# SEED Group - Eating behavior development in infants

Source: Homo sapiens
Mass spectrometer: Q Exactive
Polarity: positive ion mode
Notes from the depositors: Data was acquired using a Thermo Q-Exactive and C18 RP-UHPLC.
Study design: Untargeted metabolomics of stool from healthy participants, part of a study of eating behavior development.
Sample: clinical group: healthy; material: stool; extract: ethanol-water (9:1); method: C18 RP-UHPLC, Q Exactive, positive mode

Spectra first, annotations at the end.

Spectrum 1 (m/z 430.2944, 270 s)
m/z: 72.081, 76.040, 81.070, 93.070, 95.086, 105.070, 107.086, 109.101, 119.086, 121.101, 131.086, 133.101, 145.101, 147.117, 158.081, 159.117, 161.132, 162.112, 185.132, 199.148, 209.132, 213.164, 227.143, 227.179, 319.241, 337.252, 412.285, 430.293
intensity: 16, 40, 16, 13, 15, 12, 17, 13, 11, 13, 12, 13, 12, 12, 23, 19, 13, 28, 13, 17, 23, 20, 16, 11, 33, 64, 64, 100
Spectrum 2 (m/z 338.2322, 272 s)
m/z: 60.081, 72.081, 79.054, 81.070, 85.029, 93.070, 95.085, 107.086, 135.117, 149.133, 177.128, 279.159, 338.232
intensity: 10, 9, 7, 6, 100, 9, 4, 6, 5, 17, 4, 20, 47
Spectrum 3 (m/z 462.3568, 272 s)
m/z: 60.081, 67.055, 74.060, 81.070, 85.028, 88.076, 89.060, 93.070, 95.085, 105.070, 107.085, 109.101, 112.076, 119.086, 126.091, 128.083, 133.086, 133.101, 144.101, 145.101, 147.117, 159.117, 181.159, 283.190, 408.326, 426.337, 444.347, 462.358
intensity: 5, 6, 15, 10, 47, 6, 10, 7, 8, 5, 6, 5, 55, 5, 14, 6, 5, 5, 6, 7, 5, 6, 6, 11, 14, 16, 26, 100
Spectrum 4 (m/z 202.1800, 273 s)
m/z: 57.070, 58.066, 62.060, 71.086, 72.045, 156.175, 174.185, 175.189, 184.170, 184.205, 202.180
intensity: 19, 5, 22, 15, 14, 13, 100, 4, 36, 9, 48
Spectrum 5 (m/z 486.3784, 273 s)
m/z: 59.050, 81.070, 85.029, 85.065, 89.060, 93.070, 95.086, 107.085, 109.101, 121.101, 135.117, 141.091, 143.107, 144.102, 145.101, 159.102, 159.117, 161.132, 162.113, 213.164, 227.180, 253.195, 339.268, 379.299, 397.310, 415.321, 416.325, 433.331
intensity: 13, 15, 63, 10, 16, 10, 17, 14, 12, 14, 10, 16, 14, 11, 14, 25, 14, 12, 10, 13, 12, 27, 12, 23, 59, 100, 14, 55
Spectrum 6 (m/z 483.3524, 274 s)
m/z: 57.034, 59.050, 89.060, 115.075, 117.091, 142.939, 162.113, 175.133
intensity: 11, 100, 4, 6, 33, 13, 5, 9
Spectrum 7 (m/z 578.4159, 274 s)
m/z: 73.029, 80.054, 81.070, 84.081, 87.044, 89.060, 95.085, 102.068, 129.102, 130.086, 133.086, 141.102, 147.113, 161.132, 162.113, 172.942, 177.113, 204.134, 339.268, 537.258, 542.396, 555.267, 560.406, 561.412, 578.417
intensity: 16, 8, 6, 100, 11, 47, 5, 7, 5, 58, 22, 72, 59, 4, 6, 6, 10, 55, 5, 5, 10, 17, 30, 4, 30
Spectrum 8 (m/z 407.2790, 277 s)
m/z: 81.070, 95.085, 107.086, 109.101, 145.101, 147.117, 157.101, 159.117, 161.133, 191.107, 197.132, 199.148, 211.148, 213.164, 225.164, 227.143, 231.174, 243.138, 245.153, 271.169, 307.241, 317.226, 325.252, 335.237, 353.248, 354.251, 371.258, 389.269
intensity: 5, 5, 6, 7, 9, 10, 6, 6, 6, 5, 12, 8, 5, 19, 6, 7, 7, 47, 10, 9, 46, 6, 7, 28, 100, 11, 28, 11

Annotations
1 (430.2944): Composition C26H40NO4+; not identified further.
2 (338.2322): CAR 12:3, C19H31NO4, [M+H]+; acylcarnitine by its class-specific fragments.
3 (462.3568): Best ion formula, uncertain: C28H48NO4+. Confidence 0.84.
4 (202.1800): C11H24NO2+; most likely C11H23NO2 as [M+H]+. No structure assigned. Confidence 0.99.
Structure candidates for C11H23NO2 [M+H]+, most likely first: CCCCCCCCN(C=O)CCO (in silico): 19% | other: 81%
5 (486.3784): Fragments are those of a acylcarnitine. Mass fits CAR 20:1;O2, C27H51NO6, as [M+H]+.
6 (483.3524): [M+H]+ of C24H50O9. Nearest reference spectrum PPG (8), CC(O)COC(C)COC(C)COC(C)COC(C)COC(C)COC(C)COC(C)CO; the fit is partial, so an isomer is as likely.
7 (578.4159): C32H56N3O6+; most likely C32H55N3O6 as [M+H]+. No structure assigned. Confidence 0.97.
Structure candidates for C32H55N3O6 [M+H]+, most likely first: CC(CCC(=O)NCC(=O)O)C1CCC2C3C(O)CC4CC(NC(CCCCN)C(=O)O)CCC4(C)C3CCC12C: 10% | CC(CCC(=O)NCC(=O)O)C1CCC2C3C(O)CC4CC(NCCCCC(N)C(=O)O)CCC4(C)C3CCC12C: 6% | CC(CCC(=O)NCC(=O)NC(CCCCN)C(=O)O)C1CCC2C3CC(O)C4CC(O)CCC4(C)C3CCC12C (in silico): 3% | other: 81%
8 (407.2790): Level 2: 3-alpha-7-beta-12-keto | C24H38O5 | [M+H]+ | C(CC(C)C1CCC2C3C(O)CC4CC(O)CCC4(C)C3CC(=O)C12C)C(=O)O
